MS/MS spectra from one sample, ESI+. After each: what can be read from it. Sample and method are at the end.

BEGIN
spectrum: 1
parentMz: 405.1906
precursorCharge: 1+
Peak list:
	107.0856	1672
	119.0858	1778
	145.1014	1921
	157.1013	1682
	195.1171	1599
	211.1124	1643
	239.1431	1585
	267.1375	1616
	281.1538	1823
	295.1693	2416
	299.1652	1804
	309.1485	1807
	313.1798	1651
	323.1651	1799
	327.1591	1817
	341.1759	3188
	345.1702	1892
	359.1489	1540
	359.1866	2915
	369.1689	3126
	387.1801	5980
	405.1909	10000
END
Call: C22H29O7+; most likely C22H28O7 as [M+H]+. No structure assigned. It comes off at 410 s.
Assigned peaks: m/z 107.0856 C8H11+ | m/z 119.0858 C9H11+ | m/z 145.1014 C11H13+ | m/z 157.1013 C12H13+ | m/z 195.1171 C15H15+ | m/z 211.1124 C15H15O+ | m/z 239.1431 C17H19O+ | m/z 267.1375 C18H19O2+ | m/z 281.1538 C19H21O2+ | m/z 295.1693 C20H23O2+ | m/z 299.1652 C19H23O3+ | m/z 309.1485 C20H21O3+ (C2H8O4 lost) | m/z 313.1798 C20H25O3+ (C2H4O4 lost) | m/z 323.1651 C21H23O3+ (CH6O4 lost) | m/z 327.1591 C20H23O4+ (C2H6O3 lost) | m/z 341.1759 C21H25O4+ (CH2O2 + H2O lost) | m/z 345.1702 C20H25O5+ (C2H4O2 lost) | m/z 359.1489 C20H23O6+ (C2H6O lost) | m/z 359.1866 C21H27O5+ (CH2O2 lost) | m/z 369.1689 C22H25O5+ (2 H2O lost) | m/z 387.1801 C22H27O6+ (H2O lost) | m/z 405.1909 precursor

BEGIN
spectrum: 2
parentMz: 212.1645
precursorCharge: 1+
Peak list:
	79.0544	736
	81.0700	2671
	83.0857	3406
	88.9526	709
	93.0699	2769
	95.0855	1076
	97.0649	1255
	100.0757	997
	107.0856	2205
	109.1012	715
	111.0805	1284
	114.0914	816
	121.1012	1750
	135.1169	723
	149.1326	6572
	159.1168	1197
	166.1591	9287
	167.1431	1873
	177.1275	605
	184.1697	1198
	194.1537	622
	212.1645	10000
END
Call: Composition C12H22NO2+; not identified further. It comes off at 400 s.
Assigned peaks: m/z 79.0544 C6H7+ | m/z 81.0700 C6H9+ | m/z 83.0857 C6H11+ | m/z 93.0699 C7H9+ | m/z 95.0855 C7H11+ | m/z 97.0649 C6H9O+ | m/z 100.0757 C5H10NO+ | m/z 107.0856 C8H11+ | m/z 109.1012 C8H13+ | m/z 111.0805 C7H11O+ | m/z 114.0914 C6H12NO+ (C6H10O lost) | m/z 121.1012 C9H13+ (C3H9NO2 lost) | m/z 135.1169 C10H15+ (C2H7NO2 lost) | m/z 149.1326 C11H17+ (CH5NO2 lost) | m/z 159.1168 C12H15+ (2 H2O + NH3 lost) | m/z 166.1591 C11H20N+ (CH2O2 lost) | m/z 167.1431 C11H19O+ (CH3NO lost) | m/z 177.1275 C12H17O+ (H2O + NH3 lost) | m/z 184.1697 C11H22NO+ (CO lost) | m/z 194.1537 C12H20NO+ (H2O lost) | m/z 212.1645 precursor

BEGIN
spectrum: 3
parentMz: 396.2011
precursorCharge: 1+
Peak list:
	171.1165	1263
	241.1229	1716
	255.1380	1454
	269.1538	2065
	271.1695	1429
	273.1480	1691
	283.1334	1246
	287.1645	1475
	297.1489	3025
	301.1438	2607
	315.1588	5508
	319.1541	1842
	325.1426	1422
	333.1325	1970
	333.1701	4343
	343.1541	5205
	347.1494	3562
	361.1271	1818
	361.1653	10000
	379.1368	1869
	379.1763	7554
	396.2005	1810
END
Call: C20H30NO7+; most likely C20H26O7 as [M+NH4]+. No structure assigned. It comes off at 399 s.
Assigned peaks: m/z 171.1165 C13H15+ | m/z 255.1380 C17H19O2+ | m/z 269.1538 C18H21O2+ | m/z 271.1695 C18H23O2+ | m/z 273.1480 C17H21O3+ | m/z 283.1334 C18H19O3+ | m/z 287.1645 C18H23O3+ | m/z 297.1489 C19H21O3+ (CH9NO4 lost) | m/z 301.1438 C18H21O4+ (C2H9NO3 lost) | m/z 315.1588 C19H23O4+ (CH7NO3 lost) | m/z 319.1541 C18H23O5+ (C2H7NO2 lost) | m/z 333.1325 C18H21O6+ (C2H9NO lost) | m/z 333.1701 C19H25O5+ (CH5NO2 lost) | m/z 343.1541 C20H23O5+ (2 H2O + NH3 lost) | m/z 347.1494 C19H23O6+ (CH7NO lost) | m/z 361.1653 C20H25O6+ (H2O + NH3 lost) | m/z 379.1763 C20H27O7+ (NH3 lost) | m/z 396.2005 precursor

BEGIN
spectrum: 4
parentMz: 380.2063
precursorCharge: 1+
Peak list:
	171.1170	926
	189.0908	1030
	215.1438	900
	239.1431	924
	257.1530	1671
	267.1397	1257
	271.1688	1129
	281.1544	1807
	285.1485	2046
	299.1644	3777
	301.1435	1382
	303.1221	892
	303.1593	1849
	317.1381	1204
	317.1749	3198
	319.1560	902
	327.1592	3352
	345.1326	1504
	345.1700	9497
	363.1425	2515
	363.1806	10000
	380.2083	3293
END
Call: C20H30NO6+; most likely C20H26O6 as [M+NH4]+. No structure assigned. It comes off at 412 s.
Assigned peaks: m/z 171.1170 C13H15+ | m/z 189.0908 C12H13O2+ | m/z 215.1438 C15H19O+ | m/z 239.1431 C17H19O+ | m/z 257.1530 C17H21O2+ | m/z 271.1688 C18H23O2+ | m/z 281.1544 C19H21O2+ (CH9NO4 lost) | m/z 285.1485 C18H21O3+ (C2H9NO3 lost) | m/z 299.1644 C19H23O3+ (CH7NO3 lost) | m/z 301.1435 C18H21O4+ (C2H9NO2 lost) | m/z 303.1221 C17H19O5+ (C3H11NO lost) | m/z 303.1593 C18H23O4+ (C2H7NO2 lost) | m/z 317.1381 C18H21O5+ (C2H9NO lost) | m/z 317.1749 C19H25O4+ (CH5NO2 lost) | m/z 327.1592 C20H23O4+ (2 H2O + NH3 lost) | m/z 345.1700 C20H25O5+ (H2O + NH3 lost) | m/z 363.1806 C20H27O6+ (NH3 lost) | m/z 380.2083 precursor

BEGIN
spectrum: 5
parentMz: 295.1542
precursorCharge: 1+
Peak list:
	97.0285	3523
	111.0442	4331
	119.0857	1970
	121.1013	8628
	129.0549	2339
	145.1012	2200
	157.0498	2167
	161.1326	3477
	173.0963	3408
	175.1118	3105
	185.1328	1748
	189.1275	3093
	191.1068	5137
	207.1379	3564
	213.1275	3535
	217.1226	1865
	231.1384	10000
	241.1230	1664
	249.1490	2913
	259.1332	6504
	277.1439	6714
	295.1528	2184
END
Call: C16H23O5+; most likely C16H22O5 as [M+H]+. No structure assigned. It comes off at 416 s.
Assigned peaks: m/z 97.0285 C5H5O2+ | m/z 111.0442 C6H7O2+ | m/z 119.0857 C9H11+ | m/z 121.1013 C9H13+ | m/z 129.0549 C6H9O3+ | m/z 145.1012 C11H13+ | m/z 157.0498 C7H9O4+ | m/z 161.1326 C12H17+ | m/z 173.0963 C12H13O+ | m/z 175.1118 C12H15O+ | m/z 185.1328 C14H17+ | m/z 189.1275 C13H17O+ | m/z 191.1068 C12H15O2+ | m/z 207.1379 C13H19O2+ (C3H4O3 lost) | m/z 213.1275 C15H17O+ (CH6O4 lost) | m/z 217.1226 C14H17O2+ (C2H6O3 lost) | m/z 231.1384 C15H19O2+ (CH2O2 + H2O lost) | m/z 241.1230 C16H17O2+ (3 H2O lost) | m/z 249.1490 C15H21O3+ (CH2O2 lost) | m/z 259.1332 C16H19O3+ (2 H2O lost) | m/z 277.1439 C16H21O4+ (H2O lost) | m/z 295.1528 precursor

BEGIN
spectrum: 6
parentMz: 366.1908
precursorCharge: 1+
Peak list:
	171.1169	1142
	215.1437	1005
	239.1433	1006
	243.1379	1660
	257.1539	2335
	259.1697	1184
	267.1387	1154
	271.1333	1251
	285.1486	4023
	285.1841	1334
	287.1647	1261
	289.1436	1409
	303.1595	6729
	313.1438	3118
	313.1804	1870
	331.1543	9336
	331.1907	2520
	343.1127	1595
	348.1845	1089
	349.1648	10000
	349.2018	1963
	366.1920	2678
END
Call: C19H28NO6+; most likely C19H24O6 as [M+NH4]+. No structure assigned. It comes off at 426 s.
Assigned peaks: m/z 171.1169 C13H15+ | m/z 215.1437 C15H19O+ | m/z 239.1433 C17H19O+ | m/z 243.1379 C16H19O2+ | m/z 257.1539 C17H21O2+ | m/z 259.1697 C17H23O2+ | m/z 267.1387 C18H19O2+ (CH9NO4 lost) | m/z 271.1333 C17H19O3+ (C2H9NO3 lost) | m/z 285.1486 C18H21O3+ (CH7NO3 lost) | m/z 287.1647 C18H23O3+ (CH5NO3 lost) | m/z 289.1436 C17H21O4+ (C2H7NO2 lost) | m/z 303.1595 C18H23O4+ (CH5NO2 lost) | m/z 313.1438 C19H21O4+ (2 H2O + NH3 lost) | m/z 331.1543 C19H23O5+ (H2O + NH3 lost) | m/z 349.1648 C19H25O6+ (NH3 lost) | m/z 366.1920 precursor

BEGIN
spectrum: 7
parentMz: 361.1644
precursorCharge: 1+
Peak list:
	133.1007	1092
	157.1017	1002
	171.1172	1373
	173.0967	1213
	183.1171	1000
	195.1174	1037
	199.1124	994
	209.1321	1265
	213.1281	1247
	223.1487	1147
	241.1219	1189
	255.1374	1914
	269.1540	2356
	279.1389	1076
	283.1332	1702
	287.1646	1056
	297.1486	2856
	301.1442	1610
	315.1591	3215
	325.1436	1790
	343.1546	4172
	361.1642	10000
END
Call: Composition C20H25O6+; not identified further. It comes off at 398 s.
Assigned peaks: m/z 133.1007 C10H13+ | m/z 157.1017 C12H13+ | m/z 171.1172 C13H15+ | m/z 173.0967 C12H13O+ | m/z 183.1171 C14H15+ | m/z 195.1174 C15H15+ | m/z 199.1124 C14H15O+ | m/z 209.1321 C16H17+ | m/z 213.1281 C15H17O+ | m/z 223.1487 C17H19+ | m/z 241.1219 C16H17O2+ | m/z 255.1374 C17H19O2+ | m/z 269.1540 C18H21O2+ (C2H4O4 lost) | m/z 279.1389 C19H19O2+ (CH6O4 lost) | m/z 283.1332 C18H19O3+ (C2H6O3 lost) | m/z 287.1646 C18H23O3+ (C2H2O3 lost) | m/z 297.1486 C19H21O3+ (CH2O2 + H2O lost) | m/z 301.1442 C18H21O4+ (C2H4O2 lost) | m/z 315.1591 C19H23O4+ (CH2O2 lost) | m/z 325.1436 C20H21O4+ (2 H2O lost) | m/z 343.1546 C20H23O5+ (H2O lost) | m/z 361.1642 precursor

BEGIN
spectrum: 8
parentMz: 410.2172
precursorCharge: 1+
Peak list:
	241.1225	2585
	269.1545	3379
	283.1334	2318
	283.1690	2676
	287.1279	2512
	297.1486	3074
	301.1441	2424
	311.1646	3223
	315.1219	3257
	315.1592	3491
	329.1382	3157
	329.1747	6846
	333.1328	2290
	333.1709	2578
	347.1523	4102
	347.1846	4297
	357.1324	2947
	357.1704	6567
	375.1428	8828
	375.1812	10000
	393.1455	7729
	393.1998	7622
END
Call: C21H32NO7+; most likely C21H28O7 as [M+NH4]+. No structure assigned. It comes off at 405 s.
Assigned peaks: m/z 269.1545 C18H21O2+ | m/z 283.1334 C18H19O3+ | m/z 283.1690 C19H23O2+ | m/z 297.1486 C19H21O3+ | m/z 301.1441 C18H21O4+ | m/z 311.1646 C20H23O3+ (CH9NO4 lost) | m/z 315.1219 C18H19O5+ (C3H13NO2 lost) | m/z 315.1592 C19H23O4+ (C2H9NO3 lost) | m/z 329.1382 C19H21O5+ (C2H11NO2 lost) | m/z 329.1747 C20H25O4+ (CH7NO3 lost) | m/z 333.1328 C18H21O6+ (C3H11NO lost) | m/z 333.1709 C19H25O5+ (C2H7NO2 lost) | m/z 347.1846 C20H27O5+ (CH5NO2 lost) | m/z 357.1704 C21H25O5+ (2 H2O + NH3 lost) | m/z 375.1812 C21H27O6+ (H2O + NH3 lost)

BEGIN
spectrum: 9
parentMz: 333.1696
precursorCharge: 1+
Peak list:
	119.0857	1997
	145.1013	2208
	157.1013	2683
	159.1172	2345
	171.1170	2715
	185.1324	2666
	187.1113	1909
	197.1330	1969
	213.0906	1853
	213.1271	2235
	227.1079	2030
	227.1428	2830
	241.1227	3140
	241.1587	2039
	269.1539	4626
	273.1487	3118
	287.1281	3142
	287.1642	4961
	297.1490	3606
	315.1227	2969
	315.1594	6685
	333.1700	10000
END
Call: Composition C19H25O5+; not identified further. It comes off at 397 s.
Assigned peaks: m/z 119.0857 C9H11+ | m/z 145.1013 C11H13+ | m/z 157.1013 C12H13+ | m/z 159.1172 C12H15+ | m/z 171.1170 C13H15+ | m/z 185.1324 C14H17+ | m/z 187.1113 C13H15O+ | m/z 197.1330 C15H17+ | m/z 213.0906 C14H13O2+ | m/z 213.1271 C15H17O+ | m/z 227.1428 C16H19O+ | m/z 241.1227 C16H17O2+ (C3H8O3 lost) | m/z 241.1587 C17H21O+ (C2H4O4 lost) | m/z 269.1539 C18H21O2+ (CH2O2 + H2O lost) | m/z 273.1487 C17H21O3+ (C2H4O2 lost) | m/z 287.1281 C17H19O4+ (C2H6O lost) | m/z 287.1642 C18H23O3+ (CH2O2 lost) | m/z 297.1490 C19H21O3+ (2 H2O lost) | m/z 315.1594 C19H23O4+ (H2O lost) | m/z 333.1700 precursor

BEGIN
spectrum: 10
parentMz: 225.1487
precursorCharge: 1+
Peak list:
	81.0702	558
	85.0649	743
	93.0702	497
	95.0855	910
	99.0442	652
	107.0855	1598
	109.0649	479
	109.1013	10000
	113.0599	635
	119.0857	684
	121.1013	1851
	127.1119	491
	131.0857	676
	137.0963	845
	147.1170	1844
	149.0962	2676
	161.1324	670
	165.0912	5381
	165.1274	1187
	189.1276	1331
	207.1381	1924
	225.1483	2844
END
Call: Level 3: related to the [M+H]+ ion of 7-methylidene-10-oxo-4-propan-2-ylundec-5-enoic acid, C=C(C=CC(CCC(=O)O)C(C)C)CCC(C)=O, with -C2H4 (-28.0313 Da). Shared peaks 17, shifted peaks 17. Formula C13H20O3, [M+H]+. Treat the relationship as a lead only. It comes off at 428 s.
Assigned peaks: m/z 81.0702 C6H9+ | m/z 85.0649 C5H9O+ | m/z 93.0702 C7H9+ | m/z 95.0855 C7H11+ | m/z 99.0442 C5H7O2+ | m/z 107.0855 C8H11+ | m/z 109.0649 C7H9O+ | m/z 109.1013 C8H13+ | m/z 113.0599 C6H9O2+ | m/z 119.0857 C9H11+ | m/z 121.1013 C9H13+ | m/z 127.1119 C8H15O+ (C5H6O2 lost) | m/z 131.0857 C10H11+ (C3H10O3 lost) | m/z 137.0963 C9H13O+ (C4H8O2 lost) | m/z 147.1170 C11H15+ (C2H6O3 lost) | m/z 149.0962 C10H13O+ (C3H8O2 lost) | m/z 161.1324 C12H17+ (CH2O2 + H2O lost) | m/z 165.0912 C10H13O2+ (C3H8O lost) | m/z 165.1274 C11H17O+ (C2H4O2 lost) | m/z 189.1276 C13H17O+ (2 H2O lost) | m/z 207.1381 C13H19O2+ (H2O lost) | m/z 225.1483 precursor

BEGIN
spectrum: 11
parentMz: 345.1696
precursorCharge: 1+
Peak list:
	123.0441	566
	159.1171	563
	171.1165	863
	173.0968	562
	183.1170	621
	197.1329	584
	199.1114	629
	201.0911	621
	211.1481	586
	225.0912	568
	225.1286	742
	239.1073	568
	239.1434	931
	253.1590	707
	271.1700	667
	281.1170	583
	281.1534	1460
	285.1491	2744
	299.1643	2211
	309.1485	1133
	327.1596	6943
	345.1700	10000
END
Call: Composition C20H25O5+; not identified further. It comes off at 411 s.
Assigned peaks: m/z 123.0441 C7H7O2+ | m/z 159.1171 C12H15+ | m/z 171.1165 C13H15+ | m/z 173.0968 C12H13O+ | m/z 183.1170 C14H15+ | m/z 197.1329 C15H17+ | m/z 199.1114 C14H15O+ | m/z 201.0911 C13H13O2+ | m/z 211.1481 C16H19+ | m/z 225.0912 C15H13O2+ | m/z 239.1073 C16H15O2+ | m/z 239.1434 C17H19O+ | m/z 253.1590 C18H21O+ (C2H4O4 lost) | m/z 271.1700 C18H23O2+ (C2H2O3 lost) | m/z 281.1170 C18H17O3+ (C2H8O2 lost) | m/z 281.1534 C19H21O2+ (CH2O2 + H2O lost) | m/z 285.1491 C18H21O3+ (C2H4O2 lost) | m/z 299.1643 C19H23O3+ (CH2O2 lost) | m/z 309.1485 C20H21O3+ (2 H2O lost) | m/z 327.1596 C20H23O4+ (H2O lost) | m/z 345.1700 precursor

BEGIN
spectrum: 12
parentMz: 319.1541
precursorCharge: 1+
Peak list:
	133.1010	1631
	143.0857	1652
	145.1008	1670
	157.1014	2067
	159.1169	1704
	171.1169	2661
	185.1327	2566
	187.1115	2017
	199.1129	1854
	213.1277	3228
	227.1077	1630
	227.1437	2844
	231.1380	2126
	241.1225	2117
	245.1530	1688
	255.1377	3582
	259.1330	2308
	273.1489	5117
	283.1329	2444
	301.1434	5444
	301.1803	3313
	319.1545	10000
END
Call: Composition C18H23O5+; not identified further. It comes off at 399 s.
Assigned peaks: m/z 133.1010 C10H13+ | m/z 143.0857 C11H11+ | m/z 145.1008 C11H13+ | m/z 157.1014 C12H13+ | m/z 159.1169 C12H15+ | m/z 171.1169 C13H15+ | m/z 185.1327 C14H17+ | m/z 187.1115 C13H15O+ | m/z 199.1129 C14H15O+ | m/z 213.1277 C15H17O+ | m/z 227.1077 C15H15O2+ (C3H8O3 lost) | m/z 227.1437 C16H19O+ (C2H4O4 lost) | m/z 231.1380 C15H19O2+ (C3H4O3 lost) | m/z 241.1225 C16H17O2+ (C2H6O3 lost) | m/z 245.1530 C16H21O2+ (C2H2O3 lost) | m/z 255.1377 C17H19O2+ (CH2O2 + H2O lost) | m/z 259.1330 C16H19O3+ (C2H4O2 lost) | m/z 273.1489 C17H21O3+ (CH2O2 lost) | m/z 283.1329 C18H19O3+ (2 H2O lost) | m/z 301.1434 C18H21O4+ (H2O lost) | m/z 319.1545 precursor

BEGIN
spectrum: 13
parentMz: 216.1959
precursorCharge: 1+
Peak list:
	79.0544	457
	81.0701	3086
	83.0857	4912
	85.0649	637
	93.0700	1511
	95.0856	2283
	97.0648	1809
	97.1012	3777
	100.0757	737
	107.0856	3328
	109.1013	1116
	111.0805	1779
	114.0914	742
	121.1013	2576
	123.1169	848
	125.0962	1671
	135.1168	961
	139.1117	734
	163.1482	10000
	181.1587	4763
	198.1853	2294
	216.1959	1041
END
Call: Composition C12H26NO2+; not identified further. It comes off at 410 s.
Assigned peaks: m/z 79.0544 C6H7+ | m/z 81.0701 C6H9+ | m/z 83.0857 C6H11+ | m/z 85.0649 C5H9O+ | m/z 93.0700 C7H9+ | m/z 95.0856 C7H11+ | m/z 97.0648 C6H9O+ | m/z 97.1012 C7H13+ | m/z 100.0757 C5H10NO+ | m/z 107.0856 C8H11+ | m/z 109.1013 C8H13+ | m/z 111.0805 C7H11O+ | m/z 114.0914 C6H12NO+ | m/z 121.1013 C9H13+ (C3H13NO2 lost) | m/z 123.1169 C9H15+ (C3H11NO2 lost) | m/z 135.1168 C10H15+ (C2H11NO2 lost) | m/z 139.1117 C9H15O+ (C3H11NO lost) | m/z 163.1482 C12H19+ (2 H2O + NH3 lost) | m/z 181.1587 C12H21O+ (H2O + NH3 lost) | m/z 198.1853 C12H24NO+ (H2O lost) | m/z 216.1959 precursor

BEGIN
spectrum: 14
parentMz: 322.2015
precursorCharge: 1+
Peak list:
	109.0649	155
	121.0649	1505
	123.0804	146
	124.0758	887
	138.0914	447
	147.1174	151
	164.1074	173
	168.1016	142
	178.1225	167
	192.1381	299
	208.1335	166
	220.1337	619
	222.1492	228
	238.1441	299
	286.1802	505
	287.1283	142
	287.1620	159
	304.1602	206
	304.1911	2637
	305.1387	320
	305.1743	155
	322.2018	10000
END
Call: Composition C18H28NO4+; not identified further. It comes off at 424 s.
Assigned peaks: m/z 109.0649 C7H9O+ | m/z 121.0649 C8H9O+ | m/z 123.0804 C8H11O+ | m/z 124.0758 C7H10NO+ | m/z 138.0914 C8H12NO+ | m/z 147.1174 C11H15+ | m/z 164.1074 C10H14NO+ | m/z 168.1016 C9H14NO2+ | m/z 178.1225 C11H16NO+ | m/z 192.1381 C12H18NO+ | m/z 208.1335 C12H18NO2+ | m/z 220.1337 C13H18NO2+ | m/z 222.1492 C13H20NO2+ | m/z 238.1441 C13H20NO3+ (C5H8O lost) | m/z 286.1802 C18H24NO2+ (2 H2O lost) | m/z 304.1911 C18H26NO3+ (H2O lost) | m/z 305.1743 C18H25O4+ (NH3 lost) | m/z 322.2018 precursor

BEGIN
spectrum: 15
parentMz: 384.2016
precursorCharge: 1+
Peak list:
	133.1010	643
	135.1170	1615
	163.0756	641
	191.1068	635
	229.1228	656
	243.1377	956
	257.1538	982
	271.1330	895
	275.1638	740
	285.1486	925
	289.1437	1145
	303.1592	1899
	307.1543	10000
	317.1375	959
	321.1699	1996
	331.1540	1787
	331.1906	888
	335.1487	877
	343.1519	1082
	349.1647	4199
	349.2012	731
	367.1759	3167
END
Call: C19H30NO7+; most likely C19H26O7 as [M+NH4]+. No structure assigned. It comes off at 423 s.
Assigned peaks: m/z 133.1010 C10H13+ | m/z 135.1170 C10H15+ | m/z 163.0756 C10H11O2+ | m/z 191.1068 C12H15O2+ | m/z 243.1377 C16H19O2+ | m/z 257.1538 C17H21O2+ | m/z 271.1330 C17H19O3+ | m/z 275.1638 C17H23O3+ | m/z 285.1486 C18H21O3+ (CH9NO4 lost) | m/z 289.1437 C17H21O4+ (C2H9NO3 lost) | m/z 303.1592 C18H23O4+ (CH7NO3 lost) | m/z 307.1543 C17H23O5+ (C2H7NO2 lost) | m/z 321.1699 C18H25O5+ (CH5NO2 lost) | m/z 331.1540 C19H23O5+ (2 H2O + NH3 lost) | m/z 335.1487 C18H23O6+ (CH7NO lost) | m/z 349.1647 C19H25O6+ (H2O + NH3 lost) | m/z 367.1759 C19H27O7+ (NH3 lost)

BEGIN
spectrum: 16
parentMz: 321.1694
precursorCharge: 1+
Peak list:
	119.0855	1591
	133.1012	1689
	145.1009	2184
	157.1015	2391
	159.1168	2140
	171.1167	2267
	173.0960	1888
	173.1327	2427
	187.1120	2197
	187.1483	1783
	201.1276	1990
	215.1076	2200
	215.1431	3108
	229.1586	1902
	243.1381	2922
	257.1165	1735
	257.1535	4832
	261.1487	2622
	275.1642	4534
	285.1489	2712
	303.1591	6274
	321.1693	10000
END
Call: C18H25O5+; most likely C18H24O5 as [M+H]+. No structure assigned. It comes off at 432 s.
Assigned peaks: m/z 119.0855 C9H11+ | m/z 133.1012 C10H13+ | m/z 145.1009 C11H13+ | m/z 157.1015 C12H13+ | m/z 159.1168 C12H15+ | m/z 171.1167 C13H15+ | m/z 173.0960 C12H13O+ | m/z 173.1327 C13H17+ | m/z 187.1120 C13H15O+ | m/z 187.1483 C14H19+ | m/z 201.1276 C14H17O+ | m/z 215.1076 C14H15O2+ | m/z 215.1431 C15H19O+ | m/z 229.1586 C16H21O+ (C2H4O4 lost) | m/z 243.1381 C16H19O2+ (C2H6O3 lost) | m/z 257.1165 C16H17O3+ (C2H8O2 lost) | m/z 257.1535 C17H21O2+ (CH2O2 + H2O lost) | m/z 261.1487 C16H21O3+ (C2H4O2 lost) | m/z 275.1642 C17H23O3+ (CH2O2 lost) | m/z 285.1489 C18H21O3+ (2 H2O lost) | m/z 303.1591 C18H23O4+ (H2O lost) | m/z 321.1693 precursor

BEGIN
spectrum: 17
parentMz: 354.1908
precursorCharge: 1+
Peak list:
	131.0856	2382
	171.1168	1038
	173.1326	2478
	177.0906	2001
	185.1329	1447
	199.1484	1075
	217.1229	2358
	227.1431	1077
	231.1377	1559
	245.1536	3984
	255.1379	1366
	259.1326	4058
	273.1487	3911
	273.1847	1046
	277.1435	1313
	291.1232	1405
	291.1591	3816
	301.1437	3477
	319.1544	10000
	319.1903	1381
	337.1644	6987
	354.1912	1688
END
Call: C18H28NO6+; most likely C18H24O6 as [M+NH4]+. No structure assigned. It comes off at 432 s.
Assigned peaks: m/z 131.0856 C10H11+ | m/z 171.1168 C13H15+ | m/z 173.1326 C13H17+ | m/z 177.0906 C11H13O2+ | m/z 185.1329 C14H17+ | m/z 199.1484 C15H19+ | m/z 217.1229 C14H17O2+ | m/z 227.1431 C16H19O+ | m/z 231.1377 C15H19O2+ | m/z 245.1536 C16H21O2+ | m/z 255.1379 C17H19O2+ (CH9NO4 lost) | m/z 259.1326 C16H19O3+ (C2H9NO3 lost) | m/z 273.1487 C17H21O3+ (CH7NO3 lost) | m/z 277.1435 C16H21O4+ (C2H7NO2 lost) | m/z 291.1232 C16H19O5+ (C2H9NO lost) | m/z 291.1591 C17H23O4+ (CH5NO2 lost) | m/z 301.1437 C18H21O4+ (2 H2O + NH3 lost) | m/z 319.1544 C18H23O5+ (H2O + NH3 lost) | m/z 337.1644 C18H25O6+ (NH3 lost) | m/z 354.1912 precursor

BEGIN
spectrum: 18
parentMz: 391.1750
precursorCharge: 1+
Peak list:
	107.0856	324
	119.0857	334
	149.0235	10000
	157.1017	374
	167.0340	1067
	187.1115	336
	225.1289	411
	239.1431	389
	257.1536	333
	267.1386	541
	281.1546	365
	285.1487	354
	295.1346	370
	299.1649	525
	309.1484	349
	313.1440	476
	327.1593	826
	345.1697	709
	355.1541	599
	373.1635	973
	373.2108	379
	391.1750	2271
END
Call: C21H27O7+; most likely C21H26O7 as [M+H]+. No structure assigned. It comes off at 398 s.
Candidates for C21H26O7 [M+H]+, with the chance of each: Salvinorin B, COC(=O)C1CC(O)C(=O)C2C1(C)CCC1C(=O)OC(c3ccoc3)CC12C (24%) | C=C1CC23CC1(O)CCC2C12C=COC(O1)C(C)(C(=O)OC)C2C3C(=O)OC (10%) | CCOC(=O)C1CC(O)CC2C1C1CC3(OC(c4ccoc4)CC23C)C(=O)O1 (6%) | none of these (60%)
Assigned peaks: m/z 149.0235 C8H5O3+ | m/z 167.0340 C8H7O4+ | m/z 267.1386 C18H19O2+ | m/z 299.1649 C19H23O3+ (C2H4O4 lost) | m/z 313.1440 C19H21O4+ (C2H6O3 lost) | m/z 327.1593 C20H23O4+ (CH2O2 + H2O lost) | m/z 345.1697 C20H25O5+ (CH2O2 lost) | m/z 355.1541 C21H23O5+ (2 H2O lost) | m/z 391.1750 precursor

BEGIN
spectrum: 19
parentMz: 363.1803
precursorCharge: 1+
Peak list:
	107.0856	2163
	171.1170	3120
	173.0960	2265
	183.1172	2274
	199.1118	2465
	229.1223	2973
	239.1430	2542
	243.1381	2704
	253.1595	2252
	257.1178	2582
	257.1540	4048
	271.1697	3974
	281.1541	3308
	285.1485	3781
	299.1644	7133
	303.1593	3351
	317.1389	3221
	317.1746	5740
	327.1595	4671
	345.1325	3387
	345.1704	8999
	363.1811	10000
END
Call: Composition C20H27O6+; not identified further. It comes off at 403 s.
Assigned peaks: m/z 107.0856 C8H11+ | m/z 171.1170 C13H15+ | m/z 173.0960 C12H13O+ | m/z 183.1172 C14H15+ | m/z 199.1118 C14H15O+ | m/z 229.1223 C15H17O2+ | m/z 239.1430 C17H19O+ | m/z 243.1381 C16H19O2+ | m/z 253.1595 C18H21O+ | m/z 257.1178 C16H17O3+ | m/z 257.1540 C17H21O2+ | m/z 271.1697 C18H23O2+ (C2H4O4 lost) | m/z 281.1541 C19H21O2+ (CH6O4 lost) | m/z 285.1485 C18H21O3+ (C2H6O3 lost) | m/z 299.1644 C19H23O3+ (CH2O2 + H2O lost) | m/z 303.1593 C18H23O4+ (C2H4O2 lost) | m/z 317.1389 C18H21O5+ (C2H6O lost) | m/z 317.1746 C19H25O4+ (CH2O2 lost) | m/z 327.1595 C20H23O4+ (2 H2O lost) | m/z 345.1704 C20H25O5+ (H2O lost) | m/z 363.1811 precursor

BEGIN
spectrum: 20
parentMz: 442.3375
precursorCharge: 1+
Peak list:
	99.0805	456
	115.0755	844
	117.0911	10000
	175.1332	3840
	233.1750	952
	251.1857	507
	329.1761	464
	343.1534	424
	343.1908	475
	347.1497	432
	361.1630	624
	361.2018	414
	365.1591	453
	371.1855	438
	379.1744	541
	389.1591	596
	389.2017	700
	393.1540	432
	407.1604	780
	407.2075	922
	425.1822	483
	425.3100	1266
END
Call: Composition C21H48NO8+; not identified further. This ion alone may not settle the call. It comes off at 422 s.
Assigned peaks: m/z 99.0805 C6H11O+ | m/z 115.0755 C6H11O2+ | m/z 117.0911 C6H13O2+ | m/z 175.1332 C9H19O3+ | m/z 233.1750 C12H25O4+ | m/z 251.1857 C12H27O5+ | m/z 425.3100 C21H45O8+ (NH3 lost)

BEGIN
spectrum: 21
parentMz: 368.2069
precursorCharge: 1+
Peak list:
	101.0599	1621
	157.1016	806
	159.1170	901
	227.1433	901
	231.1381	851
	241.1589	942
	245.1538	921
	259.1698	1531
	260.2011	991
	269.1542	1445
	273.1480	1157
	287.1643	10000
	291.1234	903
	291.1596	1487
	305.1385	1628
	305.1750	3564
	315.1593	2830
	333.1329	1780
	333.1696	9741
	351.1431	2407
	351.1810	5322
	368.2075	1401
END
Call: C19H30NO6+; most likely C19H26O6 as [M+NH4]+. No structure assigned. It comes off at 425 s.
Assigned peaks: m/z 101.0599 C5H9O2+ | m/z 157.1016 C12H13+ | m/z 159.1170 C12H15+ | m/z 227.1433 C16H19O+ | m/z 231.1381 C15H19O2+ | m/z 241.1589 C17H21O+ | m/z 245.1538 C16H21O2+ | m/z 259.1698 C17H23O2+ | m/z 260.2011 C17H26NO+ | m/z 269.1542 C18H21O2+ (CH9NO4 lost) | m/z 273.1480 C17H21O3+ (C2H9NO3 lost) | m/z 287.1643 C18H23O3+ (CH7NO3 lost) | m/z 291.1234 C16H19O5+ (C3H11NO lost) | m/z 291.1596 C17H23O4+ (C2H7NO2 lost) | m/z 305.1385 C17H21O5+ (C2H9NO lost) | m/z 305.1750 C18H25O4+ (CH5NO2 lost) | m/z 315.1593 C19H23O4+ (2 H2O + NH3 lost) | m/z 333.1696 C19H25O5+ (H2O + NH3 lost) | m/z 351.1810 C19H27O6+ (NH3 lost) | m/z 368.2075 precursor

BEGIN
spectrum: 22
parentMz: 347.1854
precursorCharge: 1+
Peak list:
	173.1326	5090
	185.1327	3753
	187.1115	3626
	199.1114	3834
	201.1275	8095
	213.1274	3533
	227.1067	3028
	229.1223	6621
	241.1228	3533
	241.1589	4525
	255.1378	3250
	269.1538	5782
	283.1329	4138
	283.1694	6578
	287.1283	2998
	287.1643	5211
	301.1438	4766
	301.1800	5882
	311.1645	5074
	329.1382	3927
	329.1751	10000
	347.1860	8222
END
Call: Composition C20H27O5+; not identified further. It comes off at 407 s.
Assigned peaks: m/z 173.1326 C13H17+ | m/z 185.1327 C14H17+ | m/z 187.1115 C13H15O+ | m/z 199.1114 C14H15O+ | m/z 201.1275 C14H17O+ | m/z 213.1274 C15H17O+ | m/z 227.1067 C15H15O2+ | m/z 229.1223 C15H17O2+ | m/z 241.1228 C16H17O2+ | m/z 241.1589 C17H21O+ | m/z 255.1378 C17H19O2+ (C3H8O3 lost) | m/z 269.1538 C18H21O2+ (C2H6O3 lost) | m/z 283.1329 C18H19O3+ (C2H8O2 lost) | m/z 283.1694 C19H23O2+ (CH2O2 + H2O lost) | m/z 287.1283 C17H19O4+ (C3H8O lost) | m/z 287.1643 C18H23O3+ (C2H4O2 lost) | m/z 301.1438 C18H21O4+ (C2H6O lost) | m/z 301.1800 C19H25O3+ (CH2O2 lost) | m/z 311.1645 C20H23O3+ (2 H2O lost) | m/z 329.1751 C20H25O4+ (H2O lost) | m/z 347.1860 precursor

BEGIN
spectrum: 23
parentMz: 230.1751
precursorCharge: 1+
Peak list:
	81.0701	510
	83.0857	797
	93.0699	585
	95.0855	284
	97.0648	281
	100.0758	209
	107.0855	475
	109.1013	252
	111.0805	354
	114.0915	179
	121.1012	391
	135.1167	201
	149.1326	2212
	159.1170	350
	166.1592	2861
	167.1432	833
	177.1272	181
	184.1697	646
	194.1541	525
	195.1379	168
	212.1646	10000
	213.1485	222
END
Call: C12H24NO3+; most likely C12H23NO3 as [M+H]+. No structure assigned. Likely class: Fatty Acyls. It comes off at 400 s.
Candidates for C12H23NO3 [M+H]+, with the chance of each: 12-amino-12-oxododecanoic acid, NC(=O)CCCCCCCCCCC(=O)O (in silico) (21%) | none of these (79%)
Assigned peaks: m/z 81.0701 C6H9+ | m/z 83.0857 C6H11+ | m/z 93.0699 C7H9+ | m/z 107.0855 C8H11+ | m/z 149.1326 C11H17+ (CH7NO3 lost) | m/z 166.1592 C11H20N+ (CH2O2 + H2O lost) | m/z 167.1432 C11H19O+ (CH5NO2 lost) | m/z 184.1697 C11H22NO+ (CH2O2 lost) | m/z 194.1541 C12H20NO+ (2 H2O lost) | m/z 212.1646 C12H22NO2+ (H2O lost)

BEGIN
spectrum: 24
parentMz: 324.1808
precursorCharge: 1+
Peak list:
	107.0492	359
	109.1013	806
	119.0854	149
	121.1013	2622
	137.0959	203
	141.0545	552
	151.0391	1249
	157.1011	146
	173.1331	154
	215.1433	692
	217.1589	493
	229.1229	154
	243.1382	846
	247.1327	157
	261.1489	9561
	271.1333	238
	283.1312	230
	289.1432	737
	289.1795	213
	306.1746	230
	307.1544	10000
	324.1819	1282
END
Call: Composition C17H26NO5+; not identified further. It comes off at 414 s.
Assigned peaks: m/z 109.1013 C8H13+ | m/z 121.1013 C9H13+ | m/z 141.0545 C7H9O3+ | m/z 151.0391 C8H7O3+ | m/z 215.1433 C15H19O+ | m/z 217.1589 C15H21O+ | m/z 243.1382 C16H19O2+ (CH7NO3 lost) | m/z 261.1489 C16H21O3+ (CH5NO2 lost) | m/z 289.1432 C17H21O4+ (H2O + NH3 lost) | m/z 307.1544 C17H23O5+ (NH3 lost) | m/z 324.1819 precursor

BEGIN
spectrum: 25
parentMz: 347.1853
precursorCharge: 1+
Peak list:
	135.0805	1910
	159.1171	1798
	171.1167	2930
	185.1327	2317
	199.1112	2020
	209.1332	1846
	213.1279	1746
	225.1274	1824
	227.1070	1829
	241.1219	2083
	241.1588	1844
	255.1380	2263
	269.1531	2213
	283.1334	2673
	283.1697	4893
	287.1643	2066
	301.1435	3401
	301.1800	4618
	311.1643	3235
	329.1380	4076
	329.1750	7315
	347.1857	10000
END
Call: Composition C20H27O5+; not identified further. It comes off at 434 s.
Assigned peaks: m/z 135.0805 C9H11O+ | m/z 159.1171 C12H15+ | m/z 171.1167 C13H15+ | m/z 185.1327 C14H17+ | m/z 199.1112 C14H15O+ | m/z 209.1332 C16H17+ | m/z 213.1279 C15H17O+ | m/z 225.1274 C16H17O+ | m/z 227.1070 C15H15O2+ | m/z 241.1219 C16H17O2+ | m/z 241.1588 C17H21O+ | m/z 255.1380 C17H19O2+ (C3H8O3 lost) | m/z 269.1531 C18H21O2+ (C2H6O3 lost) | m/z 283.1334 C18H19O3+ (C2H8O2 lost) | m/z 283.1697 C19H23O2+ (CH2O2 + H2O lost) | m/z 287.1643 C18H23O3+ (C2H4O2 lost) | m/z 301.1435 C18H21O4+ (C2H6O lost) | m/z 301.1800 C19H25O3+ (CH2O2 lost) | m/z 311.1643 C20H23O3+ (2 H2O lost) | m/z 329.1750 C20H25O4+ (H2O lost) | m/z 347.1857 precursor

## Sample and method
Source given for the study: environmental samples
Acquired on: Q Exactive
Extract: solid phase extraction (PPL), methanol
Material: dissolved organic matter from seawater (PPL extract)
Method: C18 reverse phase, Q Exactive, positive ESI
Data set: Lab ETNP 2017 and 2018
